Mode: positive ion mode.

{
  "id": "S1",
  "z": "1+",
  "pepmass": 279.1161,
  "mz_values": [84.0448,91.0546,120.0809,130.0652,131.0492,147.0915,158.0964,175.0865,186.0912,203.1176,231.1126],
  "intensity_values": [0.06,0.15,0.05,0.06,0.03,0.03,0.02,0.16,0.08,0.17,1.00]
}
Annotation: C14H19N2O2S+; most likely C14H18N2O2S as [M+H]+. No structure assigned. Class: Carboxylic acids and derivatives. Estimated probability 1.00. RT = 174 s.
Ranked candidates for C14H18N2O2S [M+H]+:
- 3-benzyl-6-(2-methylsulfanylethyl)piperazine-2,5-dione, CSCCC1NC(=O)C(Cc2ccccc2)NC1=O (in silico): 0.21
- something else: 0.79
Fragment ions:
- 231.1126 C13H15N2O2+ (CH4S lost)
- 203.1176 C12H15N2O+ (C2H4OS lost)
- 186.0912 C12H12NO+ (C2H7NOS lost)
- 175.0865 C10H11N2O+
- 130.0652 C9H8N+
- 120.0809 C8H10N+
- 91.0546 C7H7+
- 84.0448 C4H6NO+

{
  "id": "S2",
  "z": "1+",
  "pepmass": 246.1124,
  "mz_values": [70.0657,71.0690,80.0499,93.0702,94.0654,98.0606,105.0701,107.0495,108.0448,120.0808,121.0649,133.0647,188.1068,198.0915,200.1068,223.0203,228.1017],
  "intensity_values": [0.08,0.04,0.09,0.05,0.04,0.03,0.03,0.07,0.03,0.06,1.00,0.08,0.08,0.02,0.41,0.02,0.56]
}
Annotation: Ion formula C14H16NO3+; adduct and structure open. Estimated probability 1.00. RT = 186 s.
Fragment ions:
- 228.1017 C14H14NO2+ (H2O lost)
- 200.1068 C13H14NO+ (CH2O2 lost)
- 188.1068 C12H14NO+ (C2H2O2 lost)
- 133.0647 C9H9O+
- 121.0649 C8H9O+
- 120.0808 C8H10N+
- 107.0495 C7H7O+
- 94.0654 C6H8N+
- 93.0702 C7H9+
- 80.0499 C5H6N+
- 70.0657 C4H8N+

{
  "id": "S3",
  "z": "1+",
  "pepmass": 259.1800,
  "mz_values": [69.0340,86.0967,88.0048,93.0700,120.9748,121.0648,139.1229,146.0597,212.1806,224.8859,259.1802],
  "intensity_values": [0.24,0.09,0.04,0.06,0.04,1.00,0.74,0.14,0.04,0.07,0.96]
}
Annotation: Ion formula C16H23N2O+; adduct and structure open. Estimated probability 0.98. RT = 165 s.
Fragment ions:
- 259.1802 C16H23N2O+ precursor
- 146.0597 C9H8NO+
- 139.1229 C8H15N2+
- 121.0648 C8H9O+
- 93.0700 C7H9+
- 86.0967 C5H12N+
- 69.0340 C4H5O+

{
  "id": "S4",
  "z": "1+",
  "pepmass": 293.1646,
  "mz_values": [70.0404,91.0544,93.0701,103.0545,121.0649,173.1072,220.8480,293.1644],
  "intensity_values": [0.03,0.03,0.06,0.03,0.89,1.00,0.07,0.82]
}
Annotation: Ion formula C19H21N2O+; adduct and structure open. Estimated probability 1.00. RT = 182 s.
Fragment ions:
- 293.1644 C19H21N2O+ precursor
- 173.1072 C11H13N2+
- 121.0649 C8H9O+
- 93.0701 C7H9+

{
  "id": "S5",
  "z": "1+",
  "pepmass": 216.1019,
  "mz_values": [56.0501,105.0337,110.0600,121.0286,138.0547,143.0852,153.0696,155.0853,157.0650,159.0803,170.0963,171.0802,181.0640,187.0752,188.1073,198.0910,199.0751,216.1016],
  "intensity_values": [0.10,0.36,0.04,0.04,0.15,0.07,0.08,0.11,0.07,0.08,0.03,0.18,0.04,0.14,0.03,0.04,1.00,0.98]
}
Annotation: C13H14NO2+; most likely C13H13NO2 as [M+H]+. No structure assigned. Estimated probability 0.81. RT = 180 s.
Fragment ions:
- 216.1016 C13H14NO2+ precursor
- 199.0751 C13H11O2+ (NH3 lost)
- 187.0752 C12H11O2+ (CH3N lost)
- 171.0802 C12H11O+ (CH3NO lost)
- 159.0803 C11H11O+ (C2H3NO lost)
- 157.0650 C11H9O+ (C2H5NO lost)
- 155.0853 C12H11+ (CH3NO2 lost)
- 153.0696 C12H9+ (CH5NO2 lost)
- 143.0852 C11H11+ (C2H3NO2 lost)
- 138.0547 C7H8NO2+ (C6H6 lost)
- 121.0286 C7H5O2+ (C6H9N lost)
- 110.0600 C6H8NO+
- 105.0337 C7H5O+
- 56.0501 C3H6N+

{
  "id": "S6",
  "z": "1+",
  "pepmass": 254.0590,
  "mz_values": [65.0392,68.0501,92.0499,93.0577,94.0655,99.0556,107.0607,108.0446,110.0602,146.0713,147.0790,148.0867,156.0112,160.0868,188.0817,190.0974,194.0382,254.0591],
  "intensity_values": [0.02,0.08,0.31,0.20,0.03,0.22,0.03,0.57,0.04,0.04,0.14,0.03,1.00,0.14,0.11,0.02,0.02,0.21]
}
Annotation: C10H12N3O3S+; most likely C10H11N3O3S as [M+H]+. No structure assigned. Estimated probability 1.00. RT = 166 s.
Fragment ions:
- 254.0591 C10H12N3O3S+ precursor
- 188.0817 C10H10N3O+ (H2O2S lost)
- 160.0868 C9H10N3+ (CH2O3S lost)
- 156.0112 C6H6NO2S+ (C4H6N2O lost)
- 147.0790 C8H9N3+•
- 146.0713 C8H8N3+
- 108.0446 C6H6NO+
- 99.0556 C4H7N2O+
- 93.0577 C6H7N+•
- 92.0499 C6H6N+
- 68.0501 C4H6N+

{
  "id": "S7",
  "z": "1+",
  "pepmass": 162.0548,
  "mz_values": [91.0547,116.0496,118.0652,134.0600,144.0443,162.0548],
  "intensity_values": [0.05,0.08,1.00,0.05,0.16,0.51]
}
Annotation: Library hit: Indole-3-carboxylic acid; C9H7NO2; [M+H]+; O=C(O)c1c[nH]c2ccccc12. Class: Indoles and derivatives. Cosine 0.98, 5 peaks. RT = 167 s.
Fragment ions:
- 162.0548 C9H8NO2+ precursor
- 144.0443 C9H6NO+ (H2O lost)
- 134.0600 C8H8NO+ (CO lost)
- 118.0652 C8H8N+ (CO2 lost)
- 116.0496 C8H6N+ (CH2O2 lost)
- 91.0547 C7H7+ (C2HNO2 lost)

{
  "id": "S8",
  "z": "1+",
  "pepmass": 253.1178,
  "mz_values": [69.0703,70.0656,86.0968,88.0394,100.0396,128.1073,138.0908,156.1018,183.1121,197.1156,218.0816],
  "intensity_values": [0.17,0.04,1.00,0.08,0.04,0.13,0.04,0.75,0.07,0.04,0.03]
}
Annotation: Ion formula C12H17N2O4+; adduct and structure open. Class: Carboxylic acids and derivatives. Estimated probability 0.98. RT = 161 s.
Fragment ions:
- 183.1121 C9H15N2O2+ (C3H2O2 lost)
- 156.1018 C8H14NO2+ (C4H3NO2 lost)
- 138.0908 C8H12NO+
- 128.1073 C7H14NO+
- 100.0396 C4H6NO2+
- 88.0394 C3H6NO2+
- 86.0968 C5H12N+
- 69.0703 C5H9+

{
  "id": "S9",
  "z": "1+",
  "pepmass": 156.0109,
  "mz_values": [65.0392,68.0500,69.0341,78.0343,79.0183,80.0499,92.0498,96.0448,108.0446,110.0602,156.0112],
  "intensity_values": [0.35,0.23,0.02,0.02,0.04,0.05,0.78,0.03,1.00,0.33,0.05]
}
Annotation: Ion formula C6H6NO2S+; adduct and structure open. May be an in-source fragment. Estimated probability 1.00. RT = 167 s.
Fragment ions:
- 156.0112 C6H6NO2S+ precursor
- 108.0446 C6H6NO+ (OS lost)
- 92.0498 C6H6N+ (O2S lost)
- 80.0499 C5H6N+ (CO2S lost)
- 79.0183 C5H3O+ (CH3NOS lost)
- 68.0500 C4H6N+ (C2O2S lost)
- 65.0392 C5H5+ (CHNO2S lost)

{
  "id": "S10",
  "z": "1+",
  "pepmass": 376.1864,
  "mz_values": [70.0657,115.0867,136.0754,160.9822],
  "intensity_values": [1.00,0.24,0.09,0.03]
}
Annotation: C19H26N3O5+; most likely C19H25N3O5 as [M+H]+. No structure assigned. Class: Carboxylic acids and derivatives. Estimated probability 0.97. RT = 162 s.
Ranked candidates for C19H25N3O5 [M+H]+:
- CC(C)C(=O)C(=O)NC(Cc1ccc(O)cc1)C(=O)N1CCCC1C(N)=O (in silico): 0.14
- something else: 0.86
Fragment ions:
- 136.0754 C8H10NO+
- 115.0867 C5H11N2O+
- 70.0657 C4H8N+

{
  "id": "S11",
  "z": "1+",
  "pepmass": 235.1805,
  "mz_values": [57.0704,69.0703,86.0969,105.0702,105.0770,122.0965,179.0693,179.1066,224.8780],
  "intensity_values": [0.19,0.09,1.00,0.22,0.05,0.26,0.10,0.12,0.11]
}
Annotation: C14H23N2O+; most likely C14H22N2O as [M+H]+. No structure assigned. Class: Carboxylic acids and derivatives. Estimated probability 0.98. RT = 177 s.
Fragment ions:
- 122.0965 C8H12N+
- 105.0702 C8H9+
- 86.0969 C5H12N+
- 69.0703 C5H9+
- 57.0704 C4H9+

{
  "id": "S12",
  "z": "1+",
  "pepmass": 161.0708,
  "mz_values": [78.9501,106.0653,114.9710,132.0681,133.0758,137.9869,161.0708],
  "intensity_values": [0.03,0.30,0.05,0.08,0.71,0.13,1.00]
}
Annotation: C9H9N2O+; most likely C9H8N2O as [M+H]+. No structure assigned. Estimated probability 0.98. RT = 161 s.
Ranked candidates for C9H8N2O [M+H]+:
- N-(1H-indol-3-yl)formamide, O=CNc1c[nH]c2ccccc12: 0.20
- 4-(1,3-oxazol-5-yl)aniline, Nc1ccc(-c2cnco2)cc1: 0.04
- something else: 0.76
Fragment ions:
- 161.0708 C9H9N2O+ precursor
- 133.0758 C8H9N2+ (CO lost)
- 132.0681 C8H8N2+•
- 106.0653 C7H8N+ (C2HNO lost)

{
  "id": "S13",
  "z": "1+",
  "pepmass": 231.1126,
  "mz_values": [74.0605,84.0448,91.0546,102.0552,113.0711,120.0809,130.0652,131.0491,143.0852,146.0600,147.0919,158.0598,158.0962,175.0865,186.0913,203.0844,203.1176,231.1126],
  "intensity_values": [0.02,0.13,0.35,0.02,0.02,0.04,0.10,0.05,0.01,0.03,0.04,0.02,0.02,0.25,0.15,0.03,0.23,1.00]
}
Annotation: Ion formula C13H15N2O2+; adduct and structure open. Estimated probability 0.99. RT = 174 s.
Fragment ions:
- 231.1126 C13H15N2O2+ precursor
- 203.1176 C12H15N2O+ (CO lost)
- 186.0913 C12H12NO+ (CH3NO lost)
- 175.0865 C10H11N2O+ (C3H4O lost)
- 158.0962 C11H12N+ (C2H3NO2 lost)
- 158.0598 C10H8NO+ (C3H7NO lost)
- 147.0919 C9H11N2+ (C4H4O2 lost)
- 146.0600 C9H8NO+ (C4H7NO lost)
- 131.0491 C9H7O+
- 130.0652 C9H8N+
- 120.0809 C8H10N+
- 113.0711 C5H9N2O+
- 102.0552 C4H8NO2+
- 91.0546 C7H7+
- 84.0448 C4H6NO+
- 74.0605 C3H8NO+

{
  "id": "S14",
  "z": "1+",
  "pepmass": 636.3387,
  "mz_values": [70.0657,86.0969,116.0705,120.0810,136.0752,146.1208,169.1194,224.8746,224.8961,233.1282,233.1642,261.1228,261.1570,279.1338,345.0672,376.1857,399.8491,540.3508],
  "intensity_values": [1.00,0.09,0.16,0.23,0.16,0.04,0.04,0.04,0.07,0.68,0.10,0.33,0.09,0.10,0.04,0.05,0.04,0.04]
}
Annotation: C34H46N5O7+; most likely C34H45N5O7 as [M+H]+. No structure assigned. Estimated probability 0.99. RT = 180 s.
Ranked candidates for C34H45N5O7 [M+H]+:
- CCC(C)C(NC(=O)C(N)Cc1ccccc1)C(=O)N1CCCC1C(=O)NC(Cc1ccc(O)cc1)C(=O)N1CCCC1C(=O)O (in silico): 0.07
- CC(C)CC(NC(=O)C(N)Cc1ccccc1)C(=O)N1CCCC1C(=O)NC(Cc1ccc(O)cc1)C(=O)N1CCCC1C(=O)O (in silico): 0.03
- something else: 0.90
Fragment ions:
- 376.1857 C19H26N3O5+
- 279.1338 C14H19N2O4+
- 261.1228 C14H17N2O3+
- 233.1642 C14H21N2O+
- 233.1282 C13H17N2O2+
- 136.0752 C8H10NO+
- 120.0810 C8H10N+
- 116.0705 C5H10NO2+
- 86.0969 C5H12N+
- 70.0657 C4H8N+

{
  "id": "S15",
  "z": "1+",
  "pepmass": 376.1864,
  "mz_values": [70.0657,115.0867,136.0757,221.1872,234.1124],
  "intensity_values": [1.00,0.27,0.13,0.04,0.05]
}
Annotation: C19H26N3O5+; most likely C19H25N3O5 as [M+H]+. No structure assigned. Class: Carboxylic acids and derivatives. Estimated probability 0.97. RT = 183 s.
Ranked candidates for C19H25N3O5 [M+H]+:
- CC(C)C(=O)C(=O)NC(Cc1ccc(O)cc1)C(=O)N1CCCC1C(N)=O (in silico): 0.14
- something else: 0.86
Fragment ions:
- 234.1124 C13H16NO3+
- 136.0757 C8H10NO+
- 115.0867 C5H11N2O+
- 70.0657 C4H8N+

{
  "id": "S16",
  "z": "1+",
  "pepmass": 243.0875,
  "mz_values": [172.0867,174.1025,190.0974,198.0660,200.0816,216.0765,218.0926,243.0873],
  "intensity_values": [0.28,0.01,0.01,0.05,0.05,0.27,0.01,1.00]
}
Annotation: Level 2: lumichrome | C12H10N4O2 | [M+H]+ | Cc1cc2nc3nc(O)nc(O)c3nc2cc1C. Belongs to Organoheterocyclic compounds > Pteridines and derivatives. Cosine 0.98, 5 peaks. RT = 176 s.
Fragment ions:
- 243.0873 C12H11N4O2+ precursor
- 216.0765 C11H10N3O2+ (HCN lost)
- 200.0816 C11H10N3O+ (HNCO lost)
- 198.0660 C11H8N3O+ (CH3NO lost)
- 172.0867 C10H10N3+ (C2HNO2 lost)

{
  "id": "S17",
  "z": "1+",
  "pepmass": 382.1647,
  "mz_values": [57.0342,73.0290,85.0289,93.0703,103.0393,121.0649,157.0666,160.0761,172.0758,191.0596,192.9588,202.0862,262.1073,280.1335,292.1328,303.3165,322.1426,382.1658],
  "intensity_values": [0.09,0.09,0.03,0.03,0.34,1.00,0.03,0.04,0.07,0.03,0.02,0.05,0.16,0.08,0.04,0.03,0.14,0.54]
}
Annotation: Ion formula C22H24NO5+; adduct and structure open. Estimated probability 0.99. RT = 184 s.
Fragment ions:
- 382.1658 C22H24NO5+ precursor
- 292.1328 C19H18NO2+ (C3H6O3 lost)
- 280.1335 C18H18NO2+
- 262.1073 C14H16NO4+
- 202.0862 C12H12NO2+
- 172.0758 C11H10NO+
- 160.0761 C10H10NO+
- 121.0649 C8H9O+
- 103.0393 C4H7O3+
- 73.0290 C3H5O2+
- 57.0342 C3H5O+

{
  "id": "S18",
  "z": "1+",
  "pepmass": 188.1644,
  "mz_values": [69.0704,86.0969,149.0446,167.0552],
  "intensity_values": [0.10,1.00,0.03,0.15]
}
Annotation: C10H22NO2+; most likely C10H21NO2 as [M+H]+. No structure assigned. Estimated probability 0.95. RT = 179 s.
Fragment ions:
- 86.0969 C5H12N+
- 69.0704 C5H9+

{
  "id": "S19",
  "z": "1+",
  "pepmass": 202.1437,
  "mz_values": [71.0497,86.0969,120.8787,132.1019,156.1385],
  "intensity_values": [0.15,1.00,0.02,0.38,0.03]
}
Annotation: C10H20NO3+; most likely C10H19NO3 as [M+H]+. No structure assigned. Class: Carboxylic acids and derivatives. Estimated probability 1.00. RT = 185 s.
Fragment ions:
- 132.1019 C6H14NO2+ (C4H6O lost)
- 86.0969 C5H12N+
- 71.0497 C4H7O+

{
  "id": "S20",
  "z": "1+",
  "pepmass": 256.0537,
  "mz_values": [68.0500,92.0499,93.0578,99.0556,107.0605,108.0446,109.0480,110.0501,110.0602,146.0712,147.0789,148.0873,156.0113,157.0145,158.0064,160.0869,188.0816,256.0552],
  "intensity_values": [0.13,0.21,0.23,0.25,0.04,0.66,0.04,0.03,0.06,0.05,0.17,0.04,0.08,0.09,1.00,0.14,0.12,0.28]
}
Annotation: Ion C13H10N3OS+; neutral C13H9N3OS, RDBE 11; structure open. RT = 172 s.
Fragment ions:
- 256.0552 C13H10N3OS+ precursor
- 108.0446 C6H6NO+
- 92.0499 C6H6N+

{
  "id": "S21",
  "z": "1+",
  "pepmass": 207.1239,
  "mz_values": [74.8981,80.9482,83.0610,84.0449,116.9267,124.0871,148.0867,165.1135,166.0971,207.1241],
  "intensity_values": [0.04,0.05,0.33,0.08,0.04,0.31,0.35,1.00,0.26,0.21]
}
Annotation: Ion formula C10H15N4O+; adduct and structure open. Estimated probability 1.00. RT = 182 s.
Fragment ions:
- 207.1241 C10H15N4O+ precursor
- 166.0971 C8H12N3O+ (C2H3N lost)
- 165.1135 C8H13N4+ (C2H2O lost)
- 148.0867 C8H10N3+ (C2H5NO lost)
- 124.0871 C6H10N3+ (C4H5NO lost)
- 84.0449 C4H6NO+
- 83.0610 C4H7N2+

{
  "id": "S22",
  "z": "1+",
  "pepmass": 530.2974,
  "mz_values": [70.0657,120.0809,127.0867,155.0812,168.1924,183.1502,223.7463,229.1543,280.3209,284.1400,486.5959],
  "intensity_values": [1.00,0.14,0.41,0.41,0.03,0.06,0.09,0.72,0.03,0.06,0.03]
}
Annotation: C27H40N5O6+; most likely C27H39N5O6 as [M+H]+. No structure assigned. Class: Polypeptides. Estimated probability 0.97. RT = 184 s.
Ranked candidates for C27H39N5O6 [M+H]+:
- CCC(C)C(NC(=O)C1CCCN1C(=O)C(Cc1ccccc1)NC(=O)C1CCCN1C(=O)CN)C(=O)O: 0.49
- CC(C)CC(NC(=O)C1CCCN1C(=O)C(Cc1ccccc1)NC(=O)C1CCCN1C(=O)CN)C(=O)O: 0.21
- something else: 0.30
Fragment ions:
- 284.1400 C16H18N3O2+
- 229.1543 C11H21N2O3+
- 183.1502 C10H19N2O+
- 155.0812 C7H11N2O2+
- 127.0867 C6H11N2O+
- 120.0809 C8H10N+
- 70.0657 C4H8N+

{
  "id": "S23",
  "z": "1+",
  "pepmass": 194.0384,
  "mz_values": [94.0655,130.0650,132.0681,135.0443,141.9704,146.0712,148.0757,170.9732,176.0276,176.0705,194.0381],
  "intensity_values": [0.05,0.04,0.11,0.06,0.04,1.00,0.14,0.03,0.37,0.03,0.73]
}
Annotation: Best formula C8H7N3OS as [M+H]+; not identified further. RT = 170 s.
Fragment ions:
- 194.0381 C8H8N3OS+ precursor
- 176.0276 C8H6N3S+ (H2O lost)
- 146.0712 C8H8N3+ (OS lost)
- 132.0681 C8H8N2+•
- 94.0655 C6H8N+ (C2N2OS lost)

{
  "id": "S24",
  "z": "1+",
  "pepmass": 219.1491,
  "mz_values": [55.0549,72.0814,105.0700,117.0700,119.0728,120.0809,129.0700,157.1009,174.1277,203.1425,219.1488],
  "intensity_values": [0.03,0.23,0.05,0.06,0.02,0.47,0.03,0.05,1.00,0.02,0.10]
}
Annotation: Ion formula C13H19N2O+; adduct and structure open. Estimated probability 1.00. RT = 178 s.
Fragment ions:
- 219.1488 C13H19N2O+ precursor
- 174.1277 C12H16N+ (CH3NO lost)
- 157.1009 C12H13+ (CH6N2O lost)
- 120.0809 C8H10N+ (C5H9NO lost)
- 117.0700 C9H9+
- 105.0700 C8H9+
- 72.0814 C4H10N+

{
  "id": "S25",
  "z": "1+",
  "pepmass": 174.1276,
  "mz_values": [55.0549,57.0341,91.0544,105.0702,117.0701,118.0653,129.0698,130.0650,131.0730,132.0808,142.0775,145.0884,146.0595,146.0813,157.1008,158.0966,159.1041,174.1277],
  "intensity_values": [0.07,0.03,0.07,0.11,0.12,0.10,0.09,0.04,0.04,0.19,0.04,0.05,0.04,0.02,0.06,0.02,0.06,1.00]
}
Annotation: Ion formula C12H16N+; adduct and structure open. Estimated probability 1.00. RT = 178 s.
Fragment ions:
- 174.1277 C12H16N+ precursor
- 159.1041 C11H13N+•
- 158.0966 C11H12N+ (CH4 lost)
- 157.1008 C12H13+ (NH3 lost)
- 145.0884 C10H11N+•
- 142.0775 C11H10+•
- 132.0808 C9H10N+ (C3H6 lost)
- 131.0730 C9H9N+•
- 130.0650 C9H8N+ (C3H8 lost)
- 129.0698 C10H9+ (C2H7N lost)
- 118.0653 C8H8N+ (C4H8 lost)
- 117.0701 C9H9+ (C3H7N lost)
- 105.0702 C8H9+ (C4H7N lost)
- 91.0544 C7H7+ (C5H9N lost)
- 55.0549 C4H7+

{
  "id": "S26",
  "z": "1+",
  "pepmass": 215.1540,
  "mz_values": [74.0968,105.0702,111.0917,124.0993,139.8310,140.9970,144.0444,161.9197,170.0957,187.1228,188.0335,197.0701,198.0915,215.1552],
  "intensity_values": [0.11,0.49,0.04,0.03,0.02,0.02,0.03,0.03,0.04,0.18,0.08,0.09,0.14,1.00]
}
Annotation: Ion formula C14H19N2+; adduct and structure open. Estimated probability 0.97. RT = 173 s.
Fragment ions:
- 215.1552 C14H19N2+ precursor
- 187.1228 C12H15N2+ (C2H4 lost)
- 170.0957 C12H12N+ (C2H7N lost)
- 111.0917 C6H11N2+
- 105.0702 C8H9+
- 74.0968 C4H12N+

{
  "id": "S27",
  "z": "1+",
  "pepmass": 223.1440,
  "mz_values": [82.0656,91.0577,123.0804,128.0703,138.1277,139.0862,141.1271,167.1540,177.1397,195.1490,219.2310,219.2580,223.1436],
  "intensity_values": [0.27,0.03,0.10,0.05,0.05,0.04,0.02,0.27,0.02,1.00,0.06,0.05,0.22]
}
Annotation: Ion formula C12H19N2O2+; adduct and structure open. Class: Carboxylic acids and derivatives. Estimated probability 1.00. RT = 186 s.
Fragment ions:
- 223.1436 C12H19N2O2+ precursor
- 195.1490 C11H19N2O+ (CO lost)
- 167.1540 C10H19N2+ (C2O2 lost)
- 138.1277 C9H16N+ (C3H3NO2 lost)
- 128.0703 C6H10NO2+ (C6H9N lost)
- 123.0804 C8H11O+
- 82.0656 C5H8N+

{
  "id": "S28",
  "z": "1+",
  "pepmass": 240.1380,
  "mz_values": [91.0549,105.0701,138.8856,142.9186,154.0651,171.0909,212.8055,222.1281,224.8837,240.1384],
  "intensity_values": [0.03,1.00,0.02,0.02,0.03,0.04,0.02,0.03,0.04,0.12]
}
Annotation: Ion formula C16H18NO+; adduct and structure open. Estimated probability 0.99. RT = 181 s.
Fragment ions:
- 240.1384 C16H18NO+ precursor
- 105.0701 C8H9+

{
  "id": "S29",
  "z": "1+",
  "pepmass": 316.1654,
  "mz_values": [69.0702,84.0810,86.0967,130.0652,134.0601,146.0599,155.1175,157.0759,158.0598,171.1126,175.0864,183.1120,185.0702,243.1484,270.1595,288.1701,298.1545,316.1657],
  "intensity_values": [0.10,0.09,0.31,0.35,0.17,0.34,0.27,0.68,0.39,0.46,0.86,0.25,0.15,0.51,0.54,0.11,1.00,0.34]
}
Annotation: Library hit: CC(C)CC1NC(=O)C2CC3(O)c4ccccc4NC3N2C1=O; C17H21N3O3; [M+H]+. Isomers are not excluded. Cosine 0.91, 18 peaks. RT = 165 s.
Fragment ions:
- 316.1657 C17H22N3O3+ precursor
- 298.1545 C17H20N3O2+ (H2O lost)
- 288.1701 C16H22N3O2+ (CO lost)
- 270.1595 C16H20N3O+ (CH2O2 lost)
- 243.1484 C15H19N2O+ (C2H3NO2 lost)
- 185.0702 C11H9N2O+
- 183.1120 C9H15N2O2+
- 175.0864 C10H11N2O+
- 171.1126 C8H15N2O2+
- 158.0598 C10H8NO+
- 157.0759 C10H9N2+
- 155.1175 C8H15N2O+
- 146.0599 C9H8NO+
- 134.0601 C8H8NO+
- 130.0652 C9H8N+
- 86.0967 C5H12N+
- 84.0810 C5H10N+

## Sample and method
Organism or sample type: Bacillus subtilis
Acquired on: Q Exactive HF
Preparation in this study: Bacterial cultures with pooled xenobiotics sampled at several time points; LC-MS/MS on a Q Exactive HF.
Method: Q Exactive HF
Time: time point 3
Dataset: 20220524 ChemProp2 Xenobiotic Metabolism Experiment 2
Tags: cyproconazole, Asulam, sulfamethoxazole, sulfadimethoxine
